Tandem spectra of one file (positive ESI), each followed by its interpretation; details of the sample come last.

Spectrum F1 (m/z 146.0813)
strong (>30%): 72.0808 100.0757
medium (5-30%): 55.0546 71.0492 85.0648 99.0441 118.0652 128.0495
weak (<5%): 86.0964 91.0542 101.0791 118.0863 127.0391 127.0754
Likely formula C6H11NO3 ([M+H]+, ion C6H12NO3+). (p = 0.95). Observed at 42 s.
Peak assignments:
- 55.0546: C4H7+ (C2H5NO3 lost)
- 71.0492: C4H7O+ (C2H5NO2 lost)
- 72.0808: C4H10N+ (C2H2O3 lost)
- 85.0648: C5H9O+ (CH3NO2 lost)
- 99.0441: C5H7O2+ (CH5NO lost)
- 100.0757: C5H10NO+ (CH2O2 lost)
Ranked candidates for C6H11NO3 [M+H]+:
- 2-formamido-3-methylbutanoic acid, CC(C)C(NC=O)C(=O)O, p=48%
- something else, p=52%

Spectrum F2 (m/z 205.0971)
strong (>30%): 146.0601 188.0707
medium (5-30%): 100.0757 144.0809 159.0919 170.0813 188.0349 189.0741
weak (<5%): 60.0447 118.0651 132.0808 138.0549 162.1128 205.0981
C11H12N2O2, [M+H]+: Tryptophan or an isomer (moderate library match). NC(Cc1c[nH]c2ccccc12)C(=O)O The isomer O=C(O)CNCc1c[nH]c2ccccc12 fits about as well. (Organoheterocyclic compounds > Indoles and derivatives). Observed at 43 s.
Peak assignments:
- 118.0651: C8H8N+ (C3H5NO2 lost)
- 132.0808: C9H10N+ (C2H3NO2 lost)
- 144.0809: C10H10N+ (CH3NO2 lost)
- 146.0601: C9H8NO+ (C2H5NO lost)
- 159.0919: C10H11N2+ (CH2O2 lost)
- 188.0707: C11H10NO2+ (NH3 lost)
- 205.0981: C11H13N2O2+ (precursor)

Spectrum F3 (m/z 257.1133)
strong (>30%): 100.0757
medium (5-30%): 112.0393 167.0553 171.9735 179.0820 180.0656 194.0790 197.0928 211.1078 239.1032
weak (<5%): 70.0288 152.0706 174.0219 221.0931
Likely formula C11H16N2O5 ([M+H]+, ion C11H17N2O5+). (p = 0.73). Observed at 43 s.
Peak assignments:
- 70.0288: C3H4NO+ (C8H13NO4 lost)
- 100.0757: C5H10NO+ (C6H7NO4 lost)
- 112.0393: C5H6NO2+ (C6H11NO3 lost)
- 152.0706: C8H10NO2+ (C3H7NO3 lost)
- 179.0820: C9H11N2O2+ (C2H6O3 lost)
- 180.0656: C9H10NO3+ (C2H7NO2 lost)
- 197.0928: C9H13N2O3+ (C2H4O2 lost)
- 211.1078: C10H15N2O3+ (CH2O2 lost)
- 221.0931: C11H13N2O3+ (2 H2O lost)
- 239.1032: C11H15N2O4+ (H2O lost)
Ranked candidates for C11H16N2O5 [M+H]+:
- CC(=O)NC(CC(=O)O)C(=O)N1CCCC1C=O (in silico), p=10%
- something else, p=90%

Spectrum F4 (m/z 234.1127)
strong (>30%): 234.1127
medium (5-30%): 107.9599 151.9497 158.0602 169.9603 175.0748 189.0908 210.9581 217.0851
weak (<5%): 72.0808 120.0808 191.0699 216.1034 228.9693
The ion is C13H16NO3+. (p = 0.91). Observed at 49 s.
Peak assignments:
- 72.0808: C4H10N+ (C9H6O3 lost)
- 120.0808: C8H10N+ (C5H6O3 lost)
- 158.0602: C10H8NO+ (C3H8O2 lost)
- 175.0748: C11H11O2+ (C2H5NO lost)
- 189.0908: C12H13O2+ (CH3NO lost)
- 191.0699: C11H11O3+ (C2H5N lost)
- 217.0851: C13H13O3+ (NH3 lost)
- 234.1127: C13H16NO3+ (precursor)

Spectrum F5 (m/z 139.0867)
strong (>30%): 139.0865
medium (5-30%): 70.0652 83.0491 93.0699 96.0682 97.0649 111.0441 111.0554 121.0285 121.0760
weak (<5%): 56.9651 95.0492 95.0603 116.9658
The ion is C7H11N2O+. (p = 0.98). Observed at 50 s.
Peak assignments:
- 70.0652: C4H8N+ (C3H3NO lost)
- 83.0491: C5H7O+ (C2H4N2 lost)
- 95.0492: C6H7O+ (CH4N2 lost)
- 95.0603: C5H7N2+ (C2H4O lost)
- 97.0649: C6H9O+ (CH2N2 lost)
- 111.0554: C5H7N2O+ (C2H4 lost)
- 121.0760: C7H9N2+ (H2O lost)
- 139.0865: C7H11N2O+ (precursor)

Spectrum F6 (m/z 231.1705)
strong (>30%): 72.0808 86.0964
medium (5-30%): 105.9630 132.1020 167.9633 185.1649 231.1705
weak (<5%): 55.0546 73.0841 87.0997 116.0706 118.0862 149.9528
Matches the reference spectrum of ValylIsoleucine. Formula C11H22N2O3, ion [M+H]+, structure CCC(C)C(NC(=O)C(N)C(C)C)C(=O)O. Isomers are not excluded. (Organic acids and derivatives / Carboxylic acids and derivatives). Observed at 52 s.
Peak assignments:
- 55.0546: C4H7+ (C7H16N2O3 lost)
- 72.0808: C4H10N+ (C7H13NO3 lost)
- 86.0964: C5H12N+ (C6H11NO3 lost)
- 116.0706: C5H10NO2+ (C6H13NO lost)
- 132.1020: C6H14NO2+ (C5H9NO lost)
- 185.1649: C10H21N2O+ (CH2O2 lost)
- 231.1705: C11H23N2O3+ (precursor)

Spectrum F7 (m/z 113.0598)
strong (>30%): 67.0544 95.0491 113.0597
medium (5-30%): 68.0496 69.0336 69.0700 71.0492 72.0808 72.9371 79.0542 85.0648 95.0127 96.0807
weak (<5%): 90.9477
The ion is C6H9O2+. (p = 1.00). Observed at 52 s.
Peak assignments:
- 67.0544: C5H7+ (CH2O2 lost)
- 69.0336: C4H5O+ (C2H4O lost)
- 69.0700: C5H9+ (CO2 lost)
- 71.0492: C4H7O+ (C2H2O lost)
- 85.0648: C5H9O+ (CO lost)
- 95.0491: C6H7O+ (H2O lost)
- 113.0597: C6H9O2+ (precursor)
Ranked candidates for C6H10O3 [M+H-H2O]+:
- (Hydroxyethyl)methacrylate, C=C(C)C(=O)OCCO, p=14%
- something else, p=86%

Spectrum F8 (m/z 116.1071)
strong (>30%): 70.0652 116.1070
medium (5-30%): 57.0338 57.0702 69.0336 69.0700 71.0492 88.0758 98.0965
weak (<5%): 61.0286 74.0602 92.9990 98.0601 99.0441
The ion is C6H14NO+. (p = 1.00). Observed at 52 s.
Peak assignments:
- 57.0338: C3H5O+ (C3H9N lost)
- 57.0702: C4H9+ (C2H5NO lost)
- 69.0700: C5H9+ (CH5NO lost)
- 70.0652: C4H8N+ (C2H6O lost)
- 71.0492: C4H7O+ (C2H7N lost)
- 74.0602: C3H8NO+ (C3H6 lost)
- 88.0758: C4H10NO+ (C2H4 lost)
- 98.0965: C6H12N+ (H2O lost)
- 116.1070: C6H14NO+ (precursor)

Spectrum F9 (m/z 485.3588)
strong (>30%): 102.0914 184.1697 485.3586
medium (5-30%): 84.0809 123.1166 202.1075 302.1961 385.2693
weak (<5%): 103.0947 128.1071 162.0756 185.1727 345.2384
Likely formula C26H48N2O6 ([M+H]+, ion C26H49N2O6+). Likely class: Piperidines. (p = 0.99). Observed at 54 s.
Peak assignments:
- 84.0809: C5H10N+
- 102.0914: C5H12NO+
- 123.1166: C9H15+
- 128.1071: C7H14NO+
- 184.1697: C11H22NO+
- 202.1075: C9H16NO4+
- 302.1961: C15H28NO5+ (C11H21NO lost)
- 385.2693: C20H37N2O5+ (C6H12O lost)
- 485.3586: C26H49N2O6+ (precursor)
Ranked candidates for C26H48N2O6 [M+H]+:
- CC1(C)CC(OC(=O)CCC(=O)OC2CC(C)(C)N(CCO)C(C)(C)C2)CC(C)(C)N1CCO, p=49%
- CCON1C(C)(C)CC(OC(=O)CCC(=O)OC2CC(C)(C)N(OCC)C(C)(C)C2)CC1(C)C, p=5%
- something else, p=46%

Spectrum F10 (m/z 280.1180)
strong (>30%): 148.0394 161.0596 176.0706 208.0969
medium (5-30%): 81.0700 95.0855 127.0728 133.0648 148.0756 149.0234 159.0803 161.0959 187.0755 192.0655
The ion is C14H18NO5+. (p = 0.99). Observed at 55 s.
Peak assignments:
- 81.0700: C6H9+ (C8H9NO5 lost)
- 95.0855: C7H11+ (C7H7NO5 lost)
- 133.0648: C9H9O+ (C5H9NO4 lost)
- 148.0394: C8H6NO2+ (C6H12O3 lost)
- 148.0756: C9H10NO+ (C5H8O4 lost)
- 149.0234: C8H5O3+ (C6H13NO2 lost)
- 159.0803: C11H11O+ (C3H7NO4 lost)
- 161.0596: C10H9O2+ (C4H9NO3 lost)
- 161.0959: C11H13O+ (C3H5NO4 lost)
- 176.0706: C10H10NO2+ (C4H8O3 lost)
- 187.0755: C12H11O2+ (C2H7NO3 lost)
- 192.0655: C10H10NO3+ (C4H8O2 lost)
- 208.0969: C11H14NO3+ (C3H4O2 lost)
Ranked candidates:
- C=C1C(O)C2(C(=O)N1OC)C(=CCC)C=CC(=O)C2O as [M+H]+, p=32%
- CCC=C1C=CC(=O)C(O)C12C(=O)N(OC)C1(C)OC21 as [M+H]+, p=8%
- CC=CC1C=CC(=O)C(O)C12C(=O)N(OC)C(C)(O)C2O as [M+H-H2O]+, p=4%
- something else, p=56%

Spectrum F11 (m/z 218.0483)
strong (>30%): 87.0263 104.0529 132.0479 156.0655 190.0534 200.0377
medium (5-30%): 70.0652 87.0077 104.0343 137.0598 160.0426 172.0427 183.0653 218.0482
Tentative composition C8H12NO4S+. (p = 0.78). Observed at 58 s.
Peak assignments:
- 70.0652: C4H8N+ (C4H4O4S lost)
- 87.0077: C3H3O3+ (C5H9NOS lost)
- 87.0263: C4H7S+ (C4H5NO4 lost)
- 104.0343: C3H6NO3+ (C5H6OS lost)
- 104.0529: C4H10NS+ (C4H2O4 lost)
- 132.0479: C5H10NOS+ (C3H2O3 lost)
- 137.0598: C8H9O2+ (H3NO2S lost)
- 156.0655: C7H10NO3+ (CH2OS lost)
- 160.0426: C6H10NO2S+ (C2H2O2 lost)
- 172.0427: C7H10NO2S+ (CH2O2 lost)
- 190.0534: C7H12NO3S+ (CO lost)
- 200.0377: C8H10NO3S+ (H2O lost)
- 218.0482: C8H12NO4S+ (precursor)

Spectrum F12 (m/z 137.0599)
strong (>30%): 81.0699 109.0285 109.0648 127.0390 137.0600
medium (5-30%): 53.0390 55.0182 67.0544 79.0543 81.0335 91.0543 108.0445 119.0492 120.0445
The ion is C8H9O2+. (p = 1.00). Observed at 59 s.
Peak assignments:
- 53.0390: C4H5+ (C4H4O2 lost)
- 55.0182: C3H3O+ (C5H6O lost)
- 67.0544: C5H7+ (C3H2O2 lost)
- 79.0543: C6H7+ (C2H2O2 lost)
- 81.0335: C5H5O+ (C3H4O lost)
- 81.0699: C6H9+ (C2O2 lost)
- 91.0543: C7H7+ (CH2O2 lost)
- 109.0285: C6H5O2+ (C2H4 lost)
- 109.0648: C7H9O+ (CO lost)
- 119.0492: C8H7O+ (H2O lost)
- 137.0600: C8H9O2+ (precursor)

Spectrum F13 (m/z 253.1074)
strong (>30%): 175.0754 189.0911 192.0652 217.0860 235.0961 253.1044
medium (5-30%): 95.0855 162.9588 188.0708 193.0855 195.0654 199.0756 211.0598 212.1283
Likely formula C13H16O5 ([M+H]+, ion C13H17O5+). (p = 0.91). Observed at 60 s.
Peak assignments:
- 95.0855: C7H11+ (C6H6O5 lost)
- 175.0754: C11H11O2+ (C2H6O3 lost)
- 189.0911: C12H13O2+ (CH2O2 + H2O lost)
- 193.0855: C11H13O3+ (C2H4O2 lost)
- 195.0654: C10H11O4+ (C3H6O lost)
- 199.0756: C13H11O2+ (3 H2O lost)
- 211.0598: C10H11O5+ (C3H6 lost)
- 217.0860: C13H13O3+ (2 H2O lost)
- 235.0961: C13H15O4+ (H2O lost)
- 253.1044: C13H17O5+ (precursor)

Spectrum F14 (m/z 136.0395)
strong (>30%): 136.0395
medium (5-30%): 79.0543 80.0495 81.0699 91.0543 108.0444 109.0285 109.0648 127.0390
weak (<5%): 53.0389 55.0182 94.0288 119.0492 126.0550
The ion is C7H6NO2+. May be an in-source fragment. (p = 0.98). Observed at 60 s.
Peak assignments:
- 53.0389: C4H5+ (C3HNO2 lost)
- 55.0182: C3H3O+ (C4H3NO lost)
- 80.0495: C5H6N+ (C2O2 lost)
- 94.0288: C5H4NO+ (C2H2O lost)
- 108.0444: C6H6NO+ (CO lost)
- 109.0285: C6H5O2+ (HCN lost)
- 136.0395: C7H6NO2+ (precursor)

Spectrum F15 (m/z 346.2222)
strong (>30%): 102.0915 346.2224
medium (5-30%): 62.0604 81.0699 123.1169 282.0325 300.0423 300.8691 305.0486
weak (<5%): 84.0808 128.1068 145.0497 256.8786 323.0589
Likely formula C17H31NO6 ([M+H]+, ion C17H32NO6+). (p = 0.96). Observed at 64 s.
Peak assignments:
- 62.0604: C2H8NO+
- 81.0699: C6H9+
- 102.0915: C5H12NO+
- 123.1169: C9H15+
- 145.0497: C6H9O4+
- 346.2224: C17H32NO6+ (precursor)
Ranked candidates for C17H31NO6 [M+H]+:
- CC1(C)CC(OC(=O)CCC(=O)OCCO)CC(C)(C)N1CCO (in silico), p=16%
- CC1(C)CC(OCCOC(=O)CCC(=O)O)CC(C)(C)N1CCO (in silico), p=5%
- something else, p=79%

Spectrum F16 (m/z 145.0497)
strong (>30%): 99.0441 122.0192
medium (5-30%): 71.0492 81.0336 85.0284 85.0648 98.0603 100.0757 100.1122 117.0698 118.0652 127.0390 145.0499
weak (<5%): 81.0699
The ion is C6H9O4+. (p = 1.00). Observed at 65 s.
Peak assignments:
- 71.0492: C4H7O+ (C2H2O3 lost)
- 81.0336: C5H5O+ (CH2O2 + H2O lost)
- 85.0284: C4H5O2+ (C2H4O2 lost)
- 99.0441: C5H7O2+ (CH2O2 lost)
- 127.0390: C6H7O3+ (H2O lost)
- 145.0499: C6H9O4+ (precursor)

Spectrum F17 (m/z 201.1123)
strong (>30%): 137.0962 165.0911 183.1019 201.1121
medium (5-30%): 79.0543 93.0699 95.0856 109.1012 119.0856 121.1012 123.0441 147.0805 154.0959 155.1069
The ion is C10H17O4+. (p = 1.00). Observed at 67 s.
Peak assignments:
- 79.0543: C6H7+ (C4H10O4 lost)
- 93.0699: C7H9+ (C3H8O4 lost)
- 95.0856: C7H11+ (C3H6O4 lost)
- 109.1012: C8H13+ (C2H4O4 lost)
- 119.0856: C9H11+ (CH6O4 lost)
- 121.1012: C9H13+ (CH4O4 lost)
- 123.0441: C7H7O2+ (C3H10O2 lost)
- 137.0962: C9H13O+ (CH2O2 + H2O lost)
- 147.0805: C10H11O+ (3 H2O lost)
- 155.1069: C9H15O2+ (CH2O2 lost)
- 165.0911: C10H13O2+ (2 H2O lost)
- 183.1019: C10H15O3+ (H2O lost)
- 201.1121: C10H17O4+ (precursor)

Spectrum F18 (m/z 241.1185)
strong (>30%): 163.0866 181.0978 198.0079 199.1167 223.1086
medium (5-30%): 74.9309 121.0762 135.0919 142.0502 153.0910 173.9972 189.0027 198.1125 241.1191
Likely formula C11H16N2O4 ([M+H]+, ion C11H17N2O4+). (p = 0.95). Observed at 67 s.
Peak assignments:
- 121.0762: C7H9N2+ (C4H8O4 lost)
- 135.0919: C8H11N2+ (C3H6O4 lost)
- 142.0502: C6H8NO3+ (C5H9NO lost)
- 153.0910: C9H13O2+ (C2H4N2O2 lost)
- 163.0866: C9H11N2O+ (C2H6O3 lost)
- 181.0978: C9H13N2O2+ (C2H4O2 lost)
- 198.1125: C10H16NO3+ (HNCO lost)
- 223.1086: C11H15N2O3+ (H2O lost)
- 241.1191: C11H17N2O4+ (precursor)

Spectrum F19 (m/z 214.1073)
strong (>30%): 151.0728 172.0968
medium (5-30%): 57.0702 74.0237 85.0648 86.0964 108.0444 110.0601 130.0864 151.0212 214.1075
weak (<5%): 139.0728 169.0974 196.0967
The ion is C10H16NO4+. (p = 1.00). Observed at 71 s.
Peak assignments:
- 57.0702: C4H9+ (C6H7NO4 lost)
- 74.0237: C2H4NO2+ (C8H12O2 lost)
- 85.0648: C5H9O+ (C5H7NO3 lost)
- 86.0964: C5H12N+ (C5H4O4 lost)
- 108.0444: C6H6NO+ (C4H10O3 lost)
- 110.0601: C6H8NO+ (C4H8O3 lost)
- 130.0864: C6H12NO2+ (C4H4O2 lost)
- 172.0968: C8H14NO3+ (C2H2O lost)
- 196.0967: C10H14NO3+ (H2O lost)
- 214.1075: C10H16NO4+ (precursor)

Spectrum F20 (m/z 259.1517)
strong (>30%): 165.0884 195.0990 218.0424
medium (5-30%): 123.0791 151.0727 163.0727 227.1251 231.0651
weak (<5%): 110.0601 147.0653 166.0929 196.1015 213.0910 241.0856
Likely formula C9H18N6O3 ([M+H]+, ion C9H19N6O3+). (p = 0.94). Observed at 72 s.
Peak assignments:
- 123.0791: C6H9N3+•
- 163.0727: C6H7N6+ (C3H12O3 lost)
- 165.0884: C6H9N6+ (C3H10O3 lost)
- 195.0990: C7H11N6O+ (C2H8O2 lost)
- 227.1251: C8H15N6O2+ (CH4O lost)
Ranked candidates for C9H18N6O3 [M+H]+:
- COCNc1nc(NCOC)nc(NCOC)n1, p=45%
- COCNc1nc(N)nc(N(COC)COC)n1, p=24%
- something else, p=31%

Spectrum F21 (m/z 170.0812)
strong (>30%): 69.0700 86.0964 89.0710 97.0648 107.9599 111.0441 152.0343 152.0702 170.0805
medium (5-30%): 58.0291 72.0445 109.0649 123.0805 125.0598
The ion is C8H12NO3+. (p = 1.00). Observed at 73 s.
Peak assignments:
- 58.0291: C2H4NO+ (C6H8O2 lost)
- 69.0700: C5H9+ (C3H3NO3 lost)
- 72.0445: C3H6NO+ (C5H6O2 lost)
- 86.0964: C5H12N+ (C3O3 lost)
- 97.0648: C6H9O+ (C2H3NO2 lost)
- 109.0649: C7H9O+ (CH3NO2 lost)
- 111.0441: C6H7O2+ (C2H5NO lost)
- 125.0598: C7H9O2+ (CH3NO lost)
- 152.0702: C8H10NO2+ (H2O lost)
- 170.0805: C8H12NO3+ (precursor)

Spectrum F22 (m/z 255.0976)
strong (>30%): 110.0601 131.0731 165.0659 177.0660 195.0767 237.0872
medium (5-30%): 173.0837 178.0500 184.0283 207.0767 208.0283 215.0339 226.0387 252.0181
The ion is C11H15N2O5+. Likely class: Benzene and substituted derivatives. (p = 1.00). Observed at 74 s.
Peak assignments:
- 110.0601: C6H8NO+ (C5H7NO4 lost)
- 131.0731: C9H9N+•
- 165.0659: C8H9N2O2+ (C3H6O3 lost)
- 177.0660: C9H9N2O2+ (C2H6O3 lost)
- 178.0500: C9H8NO3+ (C2H7NO2 lost)
- 195.0767: C9H11N2O3+ (C2H4O2 lost)
- 207.0767: C10H11N2O3+ (CH4O2 lost)
- 237.0872: C11H13N2O4+ (H2O lost)

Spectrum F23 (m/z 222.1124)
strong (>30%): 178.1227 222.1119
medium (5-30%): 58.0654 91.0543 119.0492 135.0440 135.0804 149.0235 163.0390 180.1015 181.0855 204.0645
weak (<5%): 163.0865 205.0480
The ion is C12H16NO3+. (p = 0.99). Observed at 75 s.
Peak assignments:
- 58.0654: C3H8N+ (C9H8O3 lost)
- 91.0543: C7H7+ (C5H9NO3 lost)
- 119.0492: C8H7O+ (C4H9NO2 lost)
- 135.0440: C8H7O2+ (C4H9NO lost)
- 135.0804: C9H11O+ (C3H5NO2 lost)
- 149.0235: C8H5O3+ (C4H11N lost)
- 163.0390: C9H7O3+ (C3H9N lost)
- 178.1227: C11H16NO+ (CO2 lost)
- 180.1015: C10H14NO2+ (C2H2O lost)
- 181.0855: C10H13O3+ (C2H3N lost)
- 222.1119: C12H16NO3+ (precursor)

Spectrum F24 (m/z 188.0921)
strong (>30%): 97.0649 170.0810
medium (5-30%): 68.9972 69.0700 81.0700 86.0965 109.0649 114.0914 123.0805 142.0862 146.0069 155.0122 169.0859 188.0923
The ion is C8H14NO4+. (p = 0.97). Observed at 76 s.
Peak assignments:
- 68.9972: C3HO2+ (C5H13NO2 lost)
- 69.0700: C5H9+ (C3H5NO4 lost)
- 81.0700: C6H9+ (C2H5NO4 lost)
- 86.0965: C5H12N+ (C3H2O4 lost)
- 97.0649: C6H9O+ (C2H5NO3 lost)
- 109.0649: C7H9O+ (CH5NO3 lost)
- 114.0914: C6H12NO+ (C2H2O3 lost)
- 142.0862: C7H12NO2+ (CH2O2 lost)
- 170.0810: C8H12NO3+ (H2O lost)
- 188.0923: C8H14NO4+ (precursor)

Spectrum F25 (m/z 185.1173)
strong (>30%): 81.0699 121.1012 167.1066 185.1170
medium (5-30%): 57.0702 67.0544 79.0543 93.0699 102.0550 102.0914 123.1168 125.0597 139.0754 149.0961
Likely formula C10H16O3 ([M+H]+, ion C10H17O3+). (p = 0.92). Observed at 78 s.
Peak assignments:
- 57.0702: C4H9+ (C6H8O3 lost)
- 67.0544: C5H7+ (C5H10O3 lost)
- 79.0543: C6H7+ (C4H10O3 lost)
- 81.0699: C6H9+ (C4H8O3 lost)
- 93.0699: C7H9+ (C3H8O3 lost)
- 121.1012: C9H13+ (CH2O2 + H2O lost)
- 123.1168: C9H15+ (CH2O3 lost)
- 125.0597: C7H9O2+ (C3H8O lost)
- 139.0754: C8H11O2+ (C2H6O lost)
- 149.0961: C10H13O+ (2 H2O lost)
- 167.1066: C10H15O2+ (H2O lost)
- 185.1170: C10H17O3+ (precursor)

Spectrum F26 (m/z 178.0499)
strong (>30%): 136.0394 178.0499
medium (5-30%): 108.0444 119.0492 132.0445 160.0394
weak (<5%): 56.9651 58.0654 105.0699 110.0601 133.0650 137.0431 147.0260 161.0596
The ion is C9H8NO3+. (p = 1.00). Observed at 83 s.
Peak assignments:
- 108.0444: C6H6NO+ (C3H2O2 lost)
- 119.0492: C8H7O+ (CHNO2 lost)
- 132.0445: C8H6NO+ (CH2O2 lost)
- 136.0394: C7H6NO2+ (C2H2O lost)
- 160.0394: C9H6NO2+ (H2O lost)
- 178.0499: C9H8NO3+ (precursor)

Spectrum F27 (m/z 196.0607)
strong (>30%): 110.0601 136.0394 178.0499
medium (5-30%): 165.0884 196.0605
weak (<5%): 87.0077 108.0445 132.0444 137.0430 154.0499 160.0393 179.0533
The ion is C9H10NO4+. (p = 1.00). Observed at 84 s.
Peak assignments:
- 108.0445: C6H6NO+ (C3H4O3 lost)
- 110.0601: C6H8NO+ (C3H2O3 lost)
- 132.0444: C8H6NO+ (CH2O2 + H2O lost)
- 136.0394: C7H6NO2+ (C2H4O2 lost)
- 154.0499: C7H8NO3+ (C2H2O lost)
- 160.0393: C9H6NO2+ (2 H2O lost)
- 178.0499: C9H8NO3+ (H2O lost)
- 196.0605: C9H10NO4+ (precursor)

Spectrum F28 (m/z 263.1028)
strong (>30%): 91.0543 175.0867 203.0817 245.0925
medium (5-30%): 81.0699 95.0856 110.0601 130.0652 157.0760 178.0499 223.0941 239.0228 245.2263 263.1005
Likely formula C13H14N2O4 ([M+H]+, ion C13H15N2O4+). (p = 0.97). Observed at 85 s.
Peak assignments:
- 81.0699: C6H9+ (C7H6N2O4 lost)
- 91.0543: C7H7+ (C6H8N2O4 lost)
- 95.0856: C7H11+ (C6H4N2O4 lost)
- 110.0601: C6H8NO+ (C7H7NO3 lost)
- 130.0652: C9H8N+ (C4H7NO4 lost)
- 157.0760: C10H9N2+ (C3H6O4 lost)
- 175.0867: C10H11N2O+ (C3H4O3 lost)
- 178.0499: C9H8NO3+ (C4H7NO lost)
- 203.0817: C11H11N2O2+ (C2H4O2 lost)
- 245.0925: C13H13N2O3+ (H2O lost)
- 263.1005: C13H15N2O4+ (precursor)
Ranked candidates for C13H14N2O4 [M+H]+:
- O=C(O)CC1NC(=O)C(Cc2ccccc2)NC1=O, p=46%
- something else, p=54%

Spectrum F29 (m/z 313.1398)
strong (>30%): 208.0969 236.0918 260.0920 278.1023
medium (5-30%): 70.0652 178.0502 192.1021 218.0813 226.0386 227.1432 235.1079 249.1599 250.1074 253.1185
Likely formula C14H20N2O6 ([M+H]+, ion C14H21N2O6+). (p = 0.80). Observed at 87 s.
Peak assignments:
- 70.0652: C4H8N+
- 178.0502: C9H8NO3+ (C5H13NO3 lost)
- 192.1021: C11H14NO2+ (C3H7NO4 lost)
- 208.0969: C11H14NO3+ (C3H7NO3 lost)
- 218.0813: C12H12NO3+ (C2H9NO3 lost)
- 235.1079: C12H15N2O3+ (C2H6O3 lost)
- 236.0918: C12H14NO4+ (C2H7NO2 lost)
- 250.1074: C13H16NO4+ (CH5NO2 lost)
- 253.1185: C12H17N2O4+ (C2H4O2 lost)
- 260.0920: C14H14NO4+ (2 H2O + NH3 lost)
- 278.1023: C14H16NO5+ (H2O + NH3 lost)

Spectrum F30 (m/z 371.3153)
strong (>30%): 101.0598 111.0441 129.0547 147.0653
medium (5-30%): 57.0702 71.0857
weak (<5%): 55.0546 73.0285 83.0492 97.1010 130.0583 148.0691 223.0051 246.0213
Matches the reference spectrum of Di(2-ethylhexyl) adipate. Formula C22H42O4, ion [M+H]+, structure CCCCC(CC)COC(=O)CCCCC(=O)OCC(CC)CCCC. Class: Lipids and lipid-like molecules / Fatty Acyls. Observed at 88 s.
Peak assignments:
- 55.0546: C4H7+
- 57.0702: C4H9+ (*CCCC)
- 71.0857: C5H11+
- 101.0598: C5H9O2+
- 111.0441: C6H7O2+
- 129.0547: C6H9O3+
- 147.0653: C6H11O4+

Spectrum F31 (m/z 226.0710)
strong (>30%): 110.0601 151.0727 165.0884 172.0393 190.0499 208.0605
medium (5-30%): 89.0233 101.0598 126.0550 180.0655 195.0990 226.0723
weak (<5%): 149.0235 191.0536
Likely formula C10H11NO5 ([M+H]+, ion C10H12NO5+). (p = 0.99). Observed at 95 s.
Peak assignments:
- 89.0233: C3H5O3+ (C7H7NO2 lost)
- 101.0598: C5H9O2+ (C5H3NO3 lost)
- 110.0601: C6H8NO+ (C4H4O4 lost)
- 126.0550: C6H8NO2+ (C4H4O3 lost)
- 149.0235: C8H5O3+ (C2H7NO2 lost)
- 172.0393: C10H6NO2+ (3 H2O lost)
- 180.0655: C9H10NO3+ (CH2O2 lost)
- 190.0499: C10H8NO3+ (2 H2O lost)
- 208.0605: C10H10NO4+ (H2O lost)
- 226.0723: C10H12NO5+ (precursor)
Ranked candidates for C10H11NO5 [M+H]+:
- O=C(O)CC(O)C(=O)Nc1ccccc1O (in silico), p=7%
- O=C(CC(O)C(=O)O)Nc1ccccc1O (in silico), p=3%
- something else, p=90%

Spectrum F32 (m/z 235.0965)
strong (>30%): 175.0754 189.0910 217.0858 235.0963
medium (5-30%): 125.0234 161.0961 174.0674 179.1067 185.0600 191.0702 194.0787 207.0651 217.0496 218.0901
Likely formula C13H14O4 ([M+H]+, ion C13H15O4+). (p = 0.82). Observed at 98 s.
Peak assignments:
- 125.0234: C6H5O3+ (C7H10O lost)
- 161.0961: C11H13O+ (C2H2O3 lost)
- 175.0754: C11H11O2+ (C2H4O2 lost)
- 179.1067: C11H15O2+ (C2O2 lost)
- 185.0600: C12H9O2+ (CH6O2 lost)
- 189.0910: C12H13O2+ (CH2O2 lost)
- 191.0702: C11H11O3+ (C2H4O lost)
- 207.0651: C11H11O4+ (C2H4 lost)
- 217.0858: C13H13O3+ (H2O lost)
- 235.0963: C13H15O4+ (precursor)

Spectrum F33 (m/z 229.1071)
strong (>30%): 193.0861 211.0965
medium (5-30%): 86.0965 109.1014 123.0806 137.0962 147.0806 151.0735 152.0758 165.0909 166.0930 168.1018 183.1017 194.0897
Likely formula C11H16O5 ([M+H]+, ion C11H17O5+). (p = 0.98). Observed at 98 s.
Peak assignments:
- 109.1014: C8H13+ (C3H4O5 lost)
- 123.0806: C8H11O+ (C3H6O4 lost)
- 137.0962: C9H13O+ (C2H4O4 lost)
- 147.0806: C10H11O+ (CH6O4 lost)
- 165.0909: C10H13O2+ (CH2O2 + H2O lost)
- 183.1017: C10H15O3+ (CH2O2 lost)
- 193.0861: C11H13O3+ (2 H2O lost)
- 211.0965: C11H15O4+ (H2O lost)

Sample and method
Species: Alternaria
MS platform: Q Exactive
Study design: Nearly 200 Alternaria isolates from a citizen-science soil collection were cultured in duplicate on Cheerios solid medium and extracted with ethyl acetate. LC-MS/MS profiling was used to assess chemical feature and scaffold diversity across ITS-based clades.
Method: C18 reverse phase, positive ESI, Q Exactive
Extract: ethyl acetate
Material: fungal culture extract
Time: 3 weeks
Project: Chemical and Genetic Fungal Diversity
Accession: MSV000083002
